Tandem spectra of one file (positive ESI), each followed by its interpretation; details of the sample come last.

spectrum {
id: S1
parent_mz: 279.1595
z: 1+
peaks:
'257.3246' '6'
'257.2699' '4'
'215.9777' '4'
'208.0148' '4'
'191.8118' '4'
'167.0351' '5' (C8H7O4+)
'164.0503' '4'
'149.0234' '100' (C8H5O3+)
'138.0184' '4'
'136.0058' '4'
'89.9524' '5'
'69.9181' '3'
}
Ion C16H23O4+, likely [M+H]+ of C16H22O4; structure open. Likely class: Benzene and substituted derivatives. Confidence 0.91. Elutes at 0.1 min.
Possible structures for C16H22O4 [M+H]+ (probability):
- Diisobutyl phthalate, CC(C)COC(=O)c1ccccc1C(=O)OCC(C)C: 21%
- Dibutyl phthalate, CCCCOC(=O)c1ccccc1C(=O)OCCCC: 6%
- Octyl hydrogen phthalate, CCCCCCCCOC(=O)c1ccccc1C(=O)O: 5%
- none of these: 68%

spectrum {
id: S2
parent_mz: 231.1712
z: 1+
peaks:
'227.0938' '3'
'224.7826' '3'
'219.2744' '3'
'204.0078' '3'
'200.9862' '3'
'185.1648' '100' (C10H21N2O+ (loss of CH2O2))
'168.8946' '3'
'144.9280' '3'
'136.0695' '3'
'132.1020' '33' (C6H14NO2+ (loss of C5H9NO))
'124.8936' '3'
'123.0154' '3'
'117.0558' '3'
'115.9335' '3'
'104.8659' '3'
'98.9564' '3'
'89.9509' '4'
'86.0965' '46' (C5H12N+)
'72.0809' '23' (C4H10N+)
'69.0697' '3'
}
Ion C11H23N2O3+, likely [M+H]+ of C11H22N2O3; structure open. Likely class: Carboxylic acids and derivatives. Confidence 0.96. Elutes at 1.3 min.
Possible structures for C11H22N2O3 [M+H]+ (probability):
- 2-(3-isobutylureido)-3-methylpentanoic acid, CCC(C)C(NC(=O)NCC(C)C)C(=O)O: 12%
- Valylleucine, CC(C)CC(NC(=O)C(N)C(C)C)C(=O)O: 10%
- ValylIsoleucine, CCC(C)C(NC(=O)C(N)C(C)C)C(=O)O: 4%
- none of these: 74%

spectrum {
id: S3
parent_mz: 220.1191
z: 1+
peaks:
'209.0718' '3'
'184.0966' '100' (C9H14NO3+ (loss of 2 H2O))
'174.1124' '25' (C8H16NO3+ (loss of CH2O2))
'166.0863' '6' (C9H12NO2+ (loss of 3 H2O))
'142.0861' '4'
'131.0856' '3'
'124.0756' '4'
'122.0694' '2'
'116.0343' '13' (C4H6NO3+ (piece *C(=O)NCCC(=O)O))
'109.9740' '3'
'91.0552' '2'
'90.0550' '25' (C3H8NO2+)
'89.9486' '3'
'83.9040' '3'
'80.9548' '3'
'78.0417' '2'
'72.0446' '3' (C3H6NO+)
'68.8900' '2'
'67.0682' '3'
'66.9270' '3'
'62.9032' '2'
'57.9857' '3'
}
Putatively pantothenic acid (C9H17NO5, [M+H]+): CC(C)(CO)C(O)C(=O)NCCC(=O)O. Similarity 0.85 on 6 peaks. Elutes at 2.2 min.

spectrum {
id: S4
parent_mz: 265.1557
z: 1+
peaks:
'249.9716' '3'
'219.1496' '8' (C13H19N2O+ (loss of CH2O2))
'218.0875' '2'
'166.0865' '100' (C9H12NO2+ (loss of C5H9NO))
'120.0812' '17' (C8H10N+)
'89.9465' '3'
'71.0167' '2'
}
Ion C14H21N2O3+, likely [M+H]+ of C14H20N2O3; structure open. Likely class: Carboxylic acids and derivatives. Confidence 0.95. Elutes at 5.1 min.
Possible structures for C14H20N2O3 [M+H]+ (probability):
- Valylphenylalanine, CC(C)C(N)C(=O)NC(Cc1ccccc1)C(=O)O: 30%
- none of these: 70%

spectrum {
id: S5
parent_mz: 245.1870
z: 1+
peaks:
'224.8610' '2'
'203.0816' '4'
'199.1801' '100' (C11H23N2O+ (loss of CH2O2))
'199.0421' '4'
'181.0965' '4'
'161.1073' '2'
'142.0688' '3'
'132.1020' '15' (C6H14NO2+)
'130.0653' '3'
'128.1074' '5' (C7H14NO+)
'97.8788' '3'
'89.9464' '4'
'86.0965' '52' (C5H12N+)
'84.8689' '3'
'79.8744' '2'
'57.9799' '3'
}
Ion C12H25N2O3+, likely [M+H]+ of C12H24N2O3; structure open. Likely class: Carboxylic acids and derivatives. Confidence 0.97. Elutes at 5.1 min.
Possible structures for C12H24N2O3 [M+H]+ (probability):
- H-Leu-Ile-OH, CCC(C)C(NC(=O)C(N)CC(C)C)C(=O)O: 7%
- Isoleucylisoleucine, CCC(C)C(N)C(=O)NC(C(=O)O)C(C)CC: 7%
- Leucylleucine, CC(C)CC(N)C(=O)NC(CC(C)C)C(=O)O: 5%
- H-Ile-Leu-OH, CCC(C)C(N)C(=O)NC(CC(C)C)C(=O)O: 4%
- none of these: 77%

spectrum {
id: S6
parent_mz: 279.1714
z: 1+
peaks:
'250.1635' '11'
'233.1653' '24' (C14H21N2O+ (loss of CH2O2))
'166.0867' '100' (C9H12NO2+)
'149.0238' '33' (C8H5O3+)
'137.0797' '5'
'136.0761' '4' (C8H10NO+)
'120.0812' '23' (C8H10N+)
'86.0968' '29' (C5H12N+)
'69.0702' '3'
}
Ion C15H23N2O3+, likely [M+H]+ of C15H22N2O3; structure open. Likely class: Carboxylic acids and derivatives. Confidence 0.98. Elutes at 6.1 min.

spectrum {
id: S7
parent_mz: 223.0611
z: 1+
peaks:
'205.0497' '20' (C11H9O4+ (loss of H2O))
'181.1337' '21'
'180.1855' '8'
'180.0766' '15'
'177.1390' '13'
'177.0546' '33' (C10H9O3+ (loss of CH2O2))
'149.0598' '100' (C9H9O2+ (loss of C2H2O3))
'149.0233' '8' (C8H5O3+ (loss of C3H6O2))
'149.0080' '6'
'144.8434' '5'
'135.0444' '29' (C8H7O2+ (loss of C3H4O3))
'128.0796' '6'
'124.9867' '6'
'121.0650' '89' (C8H9O+)
'121.0286' '75' (C7H5O2+)
'107.0494' '10' (C7H7O+)
'103.0540' '8' (C8H7+)
'89.9482' '8'
'58.9571' '6'
}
Ion C11H11O5+, likely [M+H]+ of C11H10O5; structure open. Confidence 0.88. Elutes at 6.4 min.

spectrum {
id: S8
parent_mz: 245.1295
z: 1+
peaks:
'245.1275' '2' (C14H17N2O2+ (precursor))
'217.1335' '62' (C13H17N2O+ (loss of CO))
'200.1070' '3'
'172.1125' '3'
'154.0742' '2'
'131.0492' '6' (C9H7O+)
'120.0808' '100' (C8H10N+)
'89.9485' '2'
'70.0653' '2'
}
cyclo(L-Phe-D-Pro), O=C1NC(Cc2ccccc2)C(=O)N2CCCC12 or a close isomer (C14H16N2O2, [M+H]+). Likely class: Carboxylic acids and derivatives. Confidence 0.95. Elutes at 7.0 min.
Possible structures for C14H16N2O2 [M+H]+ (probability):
- cyclo(L-Phe-D-Pro), O=C1NC(Cc2ccccc2)C(=O)N2CCCC12: 95%
- none of these: 5%

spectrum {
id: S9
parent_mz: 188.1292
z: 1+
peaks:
'142.1227' '51' (C8H16NO+ (loss of CH2O2))
'132.1021' '52' (C6H14NO2+ (loss of C3H4O))
'86.0966' '100' (C5H12N+)
'72.0810' '2'
}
Ion C9H18NO3+, likely [M+H]+ of C9H17NO3; structure open. Likely class: Carboxylic acids and derivatives. Confidence 0.98. Elutes at 7.1 min.
Possible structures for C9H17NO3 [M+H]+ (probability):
- 4-methyl-2-(propanoylamino)pentanoic acid, CCC(=O)NC(CC(C)C)C(=O)O: 21%
- none of these: 79%

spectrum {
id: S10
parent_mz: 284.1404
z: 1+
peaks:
'267.0566' '2'
'262.7923' '2'
'249.1020' '4'
'239.1180' '3' (C15H15N2O+ (loss of CH3NO))
'238.1241' '3'
'223.0868' '6'
'222.9694' '19'
'186.9928' '3'
'170.0606' '27' (C11H8NO+)
'169.9226' '2'
'160.9770' '6'
'153.0664' '5' (C7H9N2O2+)
'146.9087' '2'
'132.0813' '24' (C9H10N+)
'131.8930' '2'
'131.0689' '5'
'130.0657' '100' (C9H8N+)
'125.0005' '4'
'115.0873' '3' (C5H11N2O+)
'109.1088' '2'
'89.9473' '3'
'66.0147' '2'
}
Formula C16H17N3O2, ion [M+H]+. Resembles cyclo(L-Trp-L-Pro) (O=C1NC(Cc2c[nH]c3ccccc23)C(=O)N2CCCC12) but not peak for peak; possibly an isomer. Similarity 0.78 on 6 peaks. Elutes at 8.1 min.

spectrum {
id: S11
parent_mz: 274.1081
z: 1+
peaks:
'265.2521' '2'
'254.8981' '3'
'245.1551' '3'
'228.1026' '100' (C14H14NO2+ (loss of CH2O2))
'210.0920' '40' (C14H12NO+ (loss of CH2O2 + H2O))
'201.0916' '10' (C13H13O2+ (loss of C2H3NO2))
'183.0813' '4' (C13H11O+ (loss of C2H5NO3))
'163.1421' '2'
'152.9748' '3'
'130.0653' '3'
}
Ion C15H16NO4+, likely [M+H]+ of C15H15NO4; structure open. Confidence 0.92. Elutes at 8.4 min.

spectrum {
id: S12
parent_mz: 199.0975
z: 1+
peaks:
'199.0974' '9' (C10H15O4+ (precursor))
'176.0143' '9'
'163.0762' '5' (C10H11O2+ (loss of 2 H2O))
'158.0034' '19'
'154.9103' '2'
'153.1027' '4'
'153.0918' '11' (C9H13O2+ (loss of CH2O2))
'152.1074' '2'
'139.0760' '100' (C8H11O2+ (loss of C2H4O2))
'138.8371' '2'
'135.0813' '2'
'111.0810' '99' (C7H11O+ (loss of C3H4O3))
'97.0654' '5' (C6H9O+)
'93.0704' '3'
'89.9500' '3'
}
Composition C10H15O4+; not identified further. Confidence 0.99. Elutes at 8.9 min.

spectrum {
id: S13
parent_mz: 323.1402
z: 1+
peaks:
'315.7384' '3'
'284.0662' '14'
'282.8405' '3'
'278.1379' '17'
'277.1345' '100' (C18H17N2O+ (loss of CH2O2))
'259.1243' '6' (C18H15N2+ (loss of CH2O2 + H2O))
'257.3168' '4'
'257.0972' '3'
'255.1076' '3'
'242.0723' '3'
'221.1155' '6'
'220.1131' '27' (C16H14N+)
'179.0909' '6'
'178.0870' '65' (C10H12NO2+)
'169.0767' '5' (C11H9N2+)
'166.8939' '3'
'145.8374' '3'
'133.0855' '3'
'132.0815' '58' (C9H10N+)
'130.0655' '9' (C9H8N+)
'119.8329' '3'
'89.9474' '5'
}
Ion C19H19N2O3+, likely [M+H]+ of C19H18N2O3; structure open. Likely class: Carboxylic acids and derivatives. Confidence 0.97. Elutes at 9.5 min.

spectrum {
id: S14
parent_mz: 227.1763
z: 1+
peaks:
'199.1812' '100' (C11H23N2O+ (loss of CO))
'199.0765' '4'
'182.1547' '44' (C11H20NO+ (loss of CH3NO))
'154.1597' '33' (C10H20N+ (loss of C2H3NO2))
'86.0969' '9' (C5H12N+)
}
Ion C12H23N2O2+, likely [M+H]+ of C12H22N2O2; structure open. Likely class: Carboxylic acids and derivatives. Confidence 0.99. Elutes at 9.7 min.
Possible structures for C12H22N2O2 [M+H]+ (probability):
- Cyclo(L-leucyl-leucyl), CC(C)CC1NC(=O)C(CC(C)C)NC1=O: 28%
- Cyclo-(Leu-Ile), CCC(C)C1N=C(O)C(CC(C)C)N=C1O: 14%
- cyclo(L-isoleucyl-isoleucyl), CCC(C)C1NC(=O)C(C(C)CC)NC1=O: 7%
- none of these: 51%

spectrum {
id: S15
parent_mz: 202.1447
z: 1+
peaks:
'156.1390' '31' (C9H18NO+ (loss of CH2O2))
'132.1026' '100' (C6H14NO2+ (loss of C4H6O))
'86.0969' '95' (C5H12N+)
}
Ion C10H20NO3+, likely [M+H]+ of C10H19NO3; structure open. Likely class: Carboxylic acids and derivatives. Confidence 0.99. Elutes at 10.0 min.

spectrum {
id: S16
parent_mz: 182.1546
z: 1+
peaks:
'178.2204' '5'
'175.1949' '3'
'164.1441' '22' (C11H18N+ (loss of H2O))
'154.1598' '25' (C10H20N+ (loss of CO))
'140.1073' '4' (C8H14NO+ (loss of C3H6))
'126.0920' '14' (C7H12NO+ (loss of C4H8))
'114.0920' '7' (C6H12NO+ (loss of C5H8))
'99.8773' '4'
'98.0970' '100' (C6H12N+ (loss of C5H8O))
'89.9472' '8'
'80.9577' '3'
'77.9027' '3'
'61.0894' '4'
}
Composition C11H20NO+; not identified further. Confidence 1.00. Elutes at 10.2 min.

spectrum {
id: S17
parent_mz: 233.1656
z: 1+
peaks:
'189.1475' '9'
'188.1442' '100' (C13H18N+ (loss of CH3NO))
'120.0814' '41' (C8H10N+)
'89.9467' '2'
'86.0970' '6' (C5H12N+)
}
Composition C14H21N2O+; not identified further. Another ion of the same compound would help confirm this. Confidence 0.93. Elutes at 10.6 min.

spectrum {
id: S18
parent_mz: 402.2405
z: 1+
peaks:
'397.3377' '2'
'389.7825' '3'
'389.7418' '2'
'389.7151' '3'
'356.2345' '5' (C21H30N3O2+ (loss of CH2O2))
'329.6958' '2'
'284.0673' '7'
'257.1866' '11' (C13H25N2O3+)
'250.0177' '3'
'244.1534' '10'
'243.1501' '100' (C15H19N2O+)
'228.7475' '2'
'186.1286' '26' (C13H16N+)
'130.0656' '7' (C9H8N+)
}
Ion C22H32N3O4+, likely [M+H]+ of C22H31N3O4; structure open. Likely class: Carboxylic acids and derivatives. Confidence 0.98. Elutes at 11.2 min.

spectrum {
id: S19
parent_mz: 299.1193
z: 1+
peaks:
'299.1187' '7' (C20H15N2O+ (precursor))
'284.0665' '6'
'272.1273' '20'
'271.1239' '100' (C19H15N2+ (loss of CO))
'270.1156' '3'
'256.1003' '7'
'254.0981' '2'
'245.1082' '3'
'183.0636' '5'
'182.0608' '42' (C12H8NO+)
'155.0692' '9'
'154.0658' '87' (C11H8N+)
'136.0624' '4'
'131.0690' '3'
'130.0657' '50' (C9H8N+)
'89.9482' '4'
'71.0169' '2'
}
Composition C20H15N2O+; not identified further. Confidence 0.93. Elutes at 11.3 min.

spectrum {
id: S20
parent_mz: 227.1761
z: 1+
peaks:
'202.9833' '3'
'183.1865' '26' (C11H23N2+ (loss of CO2))
'181.1708' '49' (C11H21N2+ (loss of CH2O2))
'166.1598' '7' (C11H20N+ (loss of CH3NO2))
'156.1026' '15' (C8H14NO2+ (loss of C4H9N))
'151.1998' '3'
'143.8790' '3'
'142.1132' '2'
'125.1083' '4'
'114.0920' '100' (C6H12NO+)
'112.1127' '48' (C7H14N+)
'112.1002' '7'
'111.1122' '3'
'110.0971' '3'
'95.0862' '5' (C7H11+)
'86.0969' '13' (C5H12N+)
'55.8947' '2'
'52.9053' '2'
'51.9075' '2'
}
Tentative composition C12H23N2O2+. Likely class: Carboxylic acids and derivatives. Confidence 0.87. Elutes at 11.5 min.

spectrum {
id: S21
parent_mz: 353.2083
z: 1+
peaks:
'307.2017' '26' (C17H27N2O3+ (loss of CH2O2))
'289.1909' '5' (C17H25N2O2+ (loss of CH2O2 + H2O))
'284.0663' '6'
'261.1965' '3'
'240.1232' '100' (C12H18NO4+)
'194.1177' '12' (C11H16NO2+)
'178.1228' '26' (C11H16NO+)
'126.0554' '2'
'89.9472' '3'
}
Ion C18H29N2O5+, likely [M+H]+ of C18H28N2O5; structure open. Likely class: Carboxylic acids and derivatives. Confidence 0.90. Elutes at 11.7 min.

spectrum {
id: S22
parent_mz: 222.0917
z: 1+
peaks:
'207.0682' '3'
'204.0813' '12' (C15H10N+ (loss of H2O))
'200.7727' '2'
'199.0834' '2'
'195.1004' '5'
'195.0809' '6' (C14H11O+ (loss of HCN))
'194.0968' '100' (C14H12N+ (loss of CO))
'193.0894' '2'
'182.8873' '2'
'180.0815' '7' (C13H10N+ (loss of C2H2O))
'167.0859' '4'
'165.1604' '2'
'160.0861' '2'
'154.0656' '7' (C11H8N+ (loss of C4H4O))
'150.0754' '2'
'144.0449' '14' (C9H6NO+ (loss of C6H6))
'71.0167' '2'
'53.0748' '2'
}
Ion C15H12NO+, likely [M+H]+ of C15H11NO; structure open. Confidence 0.72. Elutes at 11.9 min.

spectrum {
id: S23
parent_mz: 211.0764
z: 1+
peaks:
'211.0761' '3' (C14H11O2+ (precursor))
'184.0844' '13'
'183.0810' '100' (C13H11O+ (loss of CO))
'165.0705' '4' (C13H9+ (loss of CH2O2))
'156.0894' '3'
'155.0862' '29' (C12H11+ (loss of C2O2))
'141.0706' '4'
}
Composition C14H11O2+; not identified further. Confidence 1.00. Elutes at 12.3 min.

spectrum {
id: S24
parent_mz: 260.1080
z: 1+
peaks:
'260.1078' '5' (C18H14NO+ (precursor))
'233.1160' '17'
'232.1126' '100' (C17H14N+ (loss of CO))
'231.1057' '2'
'215.0866' '2'
'183.0681' '2'
'182.0607' '11' (C12H8NO+ (loss of C6H6))
'154.0656' '4' (C11H8N+)
'143.0733' '2'
'130.0657' '6' (C9H8N+)
'115.0546' '3'
}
Composition C18H14NO+; not identified further. Confidence 0.99. Elutes at 12.3 min.

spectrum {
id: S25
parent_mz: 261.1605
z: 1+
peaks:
'228.7517' '6'
'224.9618' '4'
'217.1706' '33' (C14H21N2+ (loss of CO2))
'215.1548' '45' (C14H19N2+ (loss of CH2O2))
'204.1606' '6'
'200.1439' '13' (C14H18N+ (loss of CH3NO2))
'190.0867' '24' (C11H12NO2+ (loss of C4H9N))
'187.9929' '4'
'176.0706' '9' (C10H10NO2+ (loss of C5H11N))
'161.0280' '4'
'146.0970' '100' (C10H12N+)
'144.0817' '11' (C10H10N+)
'143.9912' '4'
'131.9063' '4'
'129.0701' '8' (C10H9+)
'128.8976' '4'
'125.9181' '4'
'125.0801' '4'
'114.0919' '22' (C6H12NO+)
'92.8960' '4'
'86.0970' '5' (C5H12N+)
'82.0637' '3'
}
Level 4: C15H21N2O2+. Elutes at 12.4 min.

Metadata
Species: Pseudomonas
Preparation in this study: Bacterial isolates cultured, extracted, and analysed by LC-MS on a Thermo Exactive mass spectrometer with Dionex UltiMate 3000 U-HPLC.
Sample: strain: KRD198
Data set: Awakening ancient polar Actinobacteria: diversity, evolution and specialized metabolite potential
